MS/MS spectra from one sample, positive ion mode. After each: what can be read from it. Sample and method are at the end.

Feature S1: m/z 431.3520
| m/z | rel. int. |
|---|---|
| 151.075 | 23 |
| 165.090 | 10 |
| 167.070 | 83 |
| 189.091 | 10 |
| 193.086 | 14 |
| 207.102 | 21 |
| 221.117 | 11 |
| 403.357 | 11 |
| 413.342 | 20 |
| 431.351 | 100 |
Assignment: Composition C28H47O3+; not identified further. Estimated probability 0.99. Retention 314 s.
Assigned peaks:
431.351 C28H47O3+ (precursor)
413.342 C28H45O2+ (H2O lost)
403.357 C27H47O2+ (CO lost)
221.117 C13H17O3+
207.102 C12H15O3+
193.086 C11H13O3+
189.091 C12H13O2+
167.070 C9H11O3+
165.090 C10H13O2+
151.075 C9H11O2+

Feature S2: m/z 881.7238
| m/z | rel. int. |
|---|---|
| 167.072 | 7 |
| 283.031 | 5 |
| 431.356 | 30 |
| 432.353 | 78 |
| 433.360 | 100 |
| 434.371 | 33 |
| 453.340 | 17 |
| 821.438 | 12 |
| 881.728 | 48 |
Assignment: No confident match or formula. Retention 319 s.

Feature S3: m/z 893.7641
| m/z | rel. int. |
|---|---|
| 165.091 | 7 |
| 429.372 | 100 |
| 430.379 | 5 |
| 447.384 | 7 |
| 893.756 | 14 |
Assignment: Composition C58H101O6+; not identified further. Estimated probability 0.97. Retention 323 s.
Assigned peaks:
893.756 C58H101O6+ (precursor)
447.384 C29H51O3+
429.372 C29H49O2+
165.091 C10H13O2+

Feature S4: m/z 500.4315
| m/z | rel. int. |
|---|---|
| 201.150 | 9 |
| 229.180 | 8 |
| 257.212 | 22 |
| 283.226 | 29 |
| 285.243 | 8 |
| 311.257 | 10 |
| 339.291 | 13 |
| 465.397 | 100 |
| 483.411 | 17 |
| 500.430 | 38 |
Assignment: diacylglycerol; DG 26:1; C29H54O5; [M+NH4]+. Retention 325 s.
Assigned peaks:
500.430 C29H58NO5+ (precursor)
465.397 C29H53O4+ (H2O + NH3 lost)
339.291 C21H39O3+ (C8H19NO2 lost)
311.257 C19H35O3+ (C10H23NO2 lost)
285.243 C17H33O3+
283.226 C17H31O3+
257.212 C15H29O3+
229.180 C13H25O3+
201.150 C11H21O3+

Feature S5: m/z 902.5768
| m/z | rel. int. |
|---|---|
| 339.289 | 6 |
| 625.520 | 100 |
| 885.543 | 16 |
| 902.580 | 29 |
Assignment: C47H85NO13P+; most likely C47H81O13P as [M+NH4]+. No structure assigned. Class: Glycerophospholipids. Estimated probability 1.00. Retention 326 s.
Assigned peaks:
902.580 C47H85NO13P+ (precursor)
885.543 C47H82O13P+ (NH3 lost)
339.289 C21H39O3+

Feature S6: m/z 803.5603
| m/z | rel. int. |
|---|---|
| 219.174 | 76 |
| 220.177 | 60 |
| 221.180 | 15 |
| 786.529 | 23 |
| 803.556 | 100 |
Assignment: No annotation. Retention 331 s.

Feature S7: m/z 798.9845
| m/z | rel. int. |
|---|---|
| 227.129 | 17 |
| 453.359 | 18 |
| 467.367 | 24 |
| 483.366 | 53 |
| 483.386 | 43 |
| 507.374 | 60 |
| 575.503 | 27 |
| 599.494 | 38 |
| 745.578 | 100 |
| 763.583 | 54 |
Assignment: No annotation. Retention 333 s.

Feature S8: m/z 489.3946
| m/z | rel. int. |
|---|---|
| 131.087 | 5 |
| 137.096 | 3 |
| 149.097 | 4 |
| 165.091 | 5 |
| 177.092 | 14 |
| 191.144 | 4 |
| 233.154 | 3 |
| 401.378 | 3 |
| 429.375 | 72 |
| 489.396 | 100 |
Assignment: Composition C31H53O4+; not identified further. Estimated probability 0.98. Retention 335 s.
Assigned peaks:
489.396 C31H53O4+ (precursor)
429.375 C29H49O2+ (C2H4O2 lost)
401.378 C28H49O+ (C3H4O3 lost)
233.154 C15H21O2+
191.144 C13H19O+
177.092 C11H13O2+
165.091 C10H13O2+
149.097 C10H13O+
137.096 C9H13O+
131.087 C10H11+

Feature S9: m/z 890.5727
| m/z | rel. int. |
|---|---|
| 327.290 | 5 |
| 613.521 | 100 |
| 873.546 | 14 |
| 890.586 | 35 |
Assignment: C46H85NO13P+; most likely C46H81O13P as [M+NH4]+. No structure assigned. Class: Glycerophospholipids. Estimated probability 0.99. Retention 336 s.
Assigned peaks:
890.586 C46H85NO13P+ (precursor)
873.546 C46H82O13P+ (NH3 lost)
613.521 C40H69O4+
327.290 C20H39O3+

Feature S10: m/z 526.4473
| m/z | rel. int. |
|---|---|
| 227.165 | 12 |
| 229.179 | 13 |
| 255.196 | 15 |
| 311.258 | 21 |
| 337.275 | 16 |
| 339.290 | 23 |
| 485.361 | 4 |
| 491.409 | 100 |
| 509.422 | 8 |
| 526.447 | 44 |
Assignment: diacylglycerol; DG 28:2; C31H56O5; [M+NH4]+. Retention 338 s.
Assigned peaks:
526.447 C31H60NO5+ (precursor)
509.422 C31H57O5+ (NH3 lost)
491.409 C31H55O4+ (H2O + NH3 lost)
339.290 C21H39O3+ (C10H21NO2 lost)
337.275 C21H37O3+ (C10H23NO2 lost)
311.258 C19H35O3+
255.196 C15H27O3+
229.179 C13H25O3+
227.165 C13H23O3+

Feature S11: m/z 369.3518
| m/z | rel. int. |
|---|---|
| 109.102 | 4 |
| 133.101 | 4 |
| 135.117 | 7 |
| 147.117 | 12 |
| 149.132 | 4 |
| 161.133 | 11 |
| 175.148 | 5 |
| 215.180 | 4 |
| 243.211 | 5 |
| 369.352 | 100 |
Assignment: Composition C27H45+; not identified further. Class: Steroids and steroid derivatives. Possibly formed in the source. Estimated probability 1.00. Retention 347 s.
Assigned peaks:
369.352 C27H45+ (precursor)
243.211 C18H27+ (C9H18 lost)
215.180 C16H23+ (C11H22 lost)
175.148 C13H19+ (C14H26 lost)
161.133 C12H17+
149.132 C11H17+
147.117 C11H15+
135.117 C10H15+
133.101 C10H13+
109.102 C8H13+

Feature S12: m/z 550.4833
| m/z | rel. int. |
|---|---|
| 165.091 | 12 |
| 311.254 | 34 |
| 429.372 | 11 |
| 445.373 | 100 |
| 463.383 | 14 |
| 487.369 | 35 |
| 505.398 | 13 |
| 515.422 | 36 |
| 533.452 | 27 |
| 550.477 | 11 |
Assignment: No annotation. Retention 348 s.

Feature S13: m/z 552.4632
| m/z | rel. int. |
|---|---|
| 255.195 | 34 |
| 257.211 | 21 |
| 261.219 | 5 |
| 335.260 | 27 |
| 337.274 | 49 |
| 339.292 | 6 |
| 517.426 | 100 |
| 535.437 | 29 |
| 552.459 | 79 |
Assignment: Fragments are those of a diacylglycerol. Mass fits DG 30:3, C33H58O5, as [M+NH4]+. Retention 351 s.
Assigned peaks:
552.459 C33H62NO5+ (precursor)
535.437 C33H59O5+ (NH3 lost)
517.426 C33H57O4+ (H2O + NH3 lost)
339.292 C21H39O3+
337.274 C21H37O3+
335.260 C21H35O3+
257.211 C15H29O3+
255.195 C15H27O3+

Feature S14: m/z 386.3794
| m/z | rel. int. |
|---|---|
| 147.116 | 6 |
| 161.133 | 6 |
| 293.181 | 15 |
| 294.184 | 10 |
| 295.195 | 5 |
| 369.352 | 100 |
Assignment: Composition C27H48N+; not identified further. Class: Steroids and steroid derivatives. Estimated probability 1.00. Retention 352 s.
Assigned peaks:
369.352 C27H45+ (NH3 lost)
161.133 C12H17+
147.116 C11H15+

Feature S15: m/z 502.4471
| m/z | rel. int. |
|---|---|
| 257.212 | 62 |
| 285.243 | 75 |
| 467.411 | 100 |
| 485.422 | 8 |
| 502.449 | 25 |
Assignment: Fragments are those of a diacylglycerol. Mass fits DG 12:0_14:0, C29H56O5, as [M+NH4]+. Retention 355 s.
Assigned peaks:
502.449 C29H60NO5+ (precursor)
485.422 C29H57O5+ (NH3 lost)
467.411 C29H55O4+ (H2O + NH3 lost)
285.243 C17H33O3+
257.212 C15H29O3+

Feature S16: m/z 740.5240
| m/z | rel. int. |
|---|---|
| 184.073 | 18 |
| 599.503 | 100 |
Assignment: Composition C41H75NO8P+; not identified further. Class: Glycerophospholipids. Estimated probability 0.99. Retention 356 s.
Assigned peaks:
599.503 C39H67O4+ (C2H8NO4P lost)
184.073 C5H15NO4P+

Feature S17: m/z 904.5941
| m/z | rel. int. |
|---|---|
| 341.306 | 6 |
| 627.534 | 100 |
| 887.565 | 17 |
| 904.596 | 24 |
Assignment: Fragments are those of a phosphatidylinositol. Mass fits PI 38:4, C47H83O13P, as [M+NH4]+. Retention 357 s.
Assigned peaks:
904.596 C47H87NO13P+ (precursor)
887.565 C47H84O13P+ (NH3 lost)
627.534 C41H71O4+
341.306 C21H41O3+

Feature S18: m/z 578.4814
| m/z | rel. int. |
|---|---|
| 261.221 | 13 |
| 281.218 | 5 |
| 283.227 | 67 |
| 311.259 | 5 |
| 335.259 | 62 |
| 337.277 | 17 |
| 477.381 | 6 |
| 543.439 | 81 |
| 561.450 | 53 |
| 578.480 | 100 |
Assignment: Tentative composition C35H64NO5+. Retention 360 s.
Assigned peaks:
578.480 C35H64NO5+ (precursor)
561.450 C35H61O5+ (NH3 lost)
543.439 C35H59O4+ (H2O + NH3 lost)
337.277 C21H37O3+
335.259 C21H35O3+
311.259 C19H35O3+
283.227 C17H31O3+
261.221 C18H29O+

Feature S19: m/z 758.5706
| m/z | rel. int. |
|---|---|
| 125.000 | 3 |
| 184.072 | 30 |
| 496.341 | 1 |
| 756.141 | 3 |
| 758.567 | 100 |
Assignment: Fragments are those of a phosphatidylcholine. Mass fits PC 34:2, C42H80NO8P, as [M+H]+. Retention 362 s.
Assigned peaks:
758.567 C42H81NO8P+ (precursor)
496.341 C24H51NO7P+
184.072 C5H15NO4P+
125.000 C2H6O4P+

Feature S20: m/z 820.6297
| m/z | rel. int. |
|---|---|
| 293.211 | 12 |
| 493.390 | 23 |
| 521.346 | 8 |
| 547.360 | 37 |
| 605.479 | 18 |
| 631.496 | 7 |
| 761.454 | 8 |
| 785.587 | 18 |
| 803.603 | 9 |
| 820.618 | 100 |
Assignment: No annotation. Retention 362 s.

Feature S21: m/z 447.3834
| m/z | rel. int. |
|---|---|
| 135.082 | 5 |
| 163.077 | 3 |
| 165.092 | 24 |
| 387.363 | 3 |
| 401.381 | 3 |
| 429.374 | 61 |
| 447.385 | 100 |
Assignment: Composition C29H51O3+; not identified further. Class: Prenol lipids. Estimated probability 1.00. Retention 363 s.
Assigned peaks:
447.385 C29H51O3+ (precursor)
429.374 C29H49O2+ (H2O lost)
401.381 C28H49O+ (CH2O2 lost)
387.363 C27H47O+ (C2H4O2 lost)
165.092 C10H13O2+
135.082 C9H11O+

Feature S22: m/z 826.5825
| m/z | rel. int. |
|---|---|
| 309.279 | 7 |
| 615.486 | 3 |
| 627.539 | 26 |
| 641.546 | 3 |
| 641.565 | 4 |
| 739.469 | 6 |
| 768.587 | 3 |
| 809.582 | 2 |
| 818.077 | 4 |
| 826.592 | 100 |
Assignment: Unassigned. Retention 364 s.

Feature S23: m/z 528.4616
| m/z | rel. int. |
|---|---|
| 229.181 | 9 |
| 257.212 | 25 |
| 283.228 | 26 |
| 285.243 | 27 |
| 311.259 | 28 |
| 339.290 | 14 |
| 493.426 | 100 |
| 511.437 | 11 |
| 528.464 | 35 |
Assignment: [M+NH4]+ of DG 28:1, C31H58O5 (rule-based lipid annotation). Retention 366 s.
Assigned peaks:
528.464 C31H62NO5+ (precursor)
511.437 C31H59O5+ (NH3 lost)
493.426 C31H57O4+ (H2O + NH3 lost)
339.290 C21H39O3+ (C10H23NO2 lost)
311.259 C19H35O3+
285.243 C17H33O3+
283.228 C17H31O3+
257.212 C15H29O3+
229.181 C13H25O3+

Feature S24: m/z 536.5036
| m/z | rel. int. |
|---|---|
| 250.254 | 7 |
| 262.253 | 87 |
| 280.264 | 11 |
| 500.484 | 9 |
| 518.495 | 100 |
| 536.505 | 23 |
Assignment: C34H66NO3+; most likely C34H65NO3 as [M+H]+. No structure assigned. Class: Sphingolipids. Estimated probability 1.00. Retention 370 s.
Assigned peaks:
536.505 C34H66NO3+ (precursor)
518.495 C34H64NO2+ (H2O lost)
500.484 C34H62NO+ (2 H2O lost)
280.264 C18H34NO+
262.253 C18H32N+
250.254 C17H32N+

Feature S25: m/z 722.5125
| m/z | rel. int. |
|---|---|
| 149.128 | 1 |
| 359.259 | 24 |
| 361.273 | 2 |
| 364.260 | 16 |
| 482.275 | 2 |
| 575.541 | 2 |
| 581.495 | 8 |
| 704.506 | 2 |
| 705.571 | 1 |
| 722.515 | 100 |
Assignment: C41H73NO7P+; most likely C41H72NO7P as [M+H]+. No structure assigned. Class: Glycerophospholipids. Estimated probability 0.97. Retention 371 s.
Assigned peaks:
722.515 C41H73NO7P+ (precursor)
704.506 C41H71NO6P+ (H2O lost)
581.495 C39H65O3+ (C2H8NO4P lost)
575.541 C38H71O3+ (C3H2NO4P lost)
364.260 C18H39NO4P+
361.273 C23H37O3+
359.259 C23H35O3+

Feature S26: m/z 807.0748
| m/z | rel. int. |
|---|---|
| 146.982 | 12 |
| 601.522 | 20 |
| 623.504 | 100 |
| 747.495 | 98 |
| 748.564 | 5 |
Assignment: Unassigned. Retention 371 s.

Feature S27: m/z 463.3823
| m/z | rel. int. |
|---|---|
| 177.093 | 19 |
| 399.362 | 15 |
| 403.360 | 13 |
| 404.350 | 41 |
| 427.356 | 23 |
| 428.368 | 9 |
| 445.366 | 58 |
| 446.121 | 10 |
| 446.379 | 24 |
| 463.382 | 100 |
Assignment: Unknown. Retention 373 s.

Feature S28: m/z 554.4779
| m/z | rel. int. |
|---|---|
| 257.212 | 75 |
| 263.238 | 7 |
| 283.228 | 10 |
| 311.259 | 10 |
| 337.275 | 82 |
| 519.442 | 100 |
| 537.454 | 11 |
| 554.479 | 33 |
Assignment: diacylglycerol; DG 12:0_18:2; C33H60O5; [M+NH4]+. Retention 375 s.
Assigned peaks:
554.479 C33H64NO5+ (precursor)
537.454 C33H61O5+ (NH3 lost)
519.442 C33H59O4+ (H2O + NH3 lost)
337.275 C21H37O3+
311.259 C19H35O3+
283.228 C17H31O3+
263.238 C18H31O+
257.212 C15H29O3+

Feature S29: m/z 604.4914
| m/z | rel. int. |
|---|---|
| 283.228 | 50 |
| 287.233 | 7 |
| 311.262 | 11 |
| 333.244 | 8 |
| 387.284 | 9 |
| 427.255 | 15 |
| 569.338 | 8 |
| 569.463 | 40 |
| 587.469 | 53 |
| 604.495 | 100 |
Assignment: Composition C37H66NO5+; not identified further. Class: Glycerolipids. Estimated probability 1.00. Retention 379 s.
Assigned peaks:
604.495 C37H66NO5+ (precursor)
587.469 C37H63O5+ (NH3 lost)
333.244 C21H33O3+
283.228 C17H31O3+

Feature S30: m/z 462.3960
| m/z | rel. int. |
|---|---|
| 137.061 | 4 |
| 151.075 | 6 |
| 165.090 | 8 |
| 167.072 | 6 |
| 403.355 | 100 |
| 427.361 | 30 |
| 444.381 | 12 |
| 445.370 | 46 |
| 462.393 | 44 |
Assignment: Composition C29H52NO3+; not identified further. Estimated probability 0.98. Retention 381 s.
Assigned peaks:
462.393 C29H52NO3+ (precursor)
445.370 C29H49O3+ (NH3 lost)
444.381 C29H50NO2+ (H2O lost)
427.361 C29H47O2+ (H2O + NH3 lost)
403.355 C27H47O2+ (C2H5NO lost)
167.072 C9H11O3+
165.090 C10H13O2+
151.075 C9H11O2+
137.061 C8H9O2+

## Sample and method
Organism or sample type: Homo sapiens
This injection: time: 7 days; material: white adipose tissue; method: positive ion mode; dose: 1 uM
Data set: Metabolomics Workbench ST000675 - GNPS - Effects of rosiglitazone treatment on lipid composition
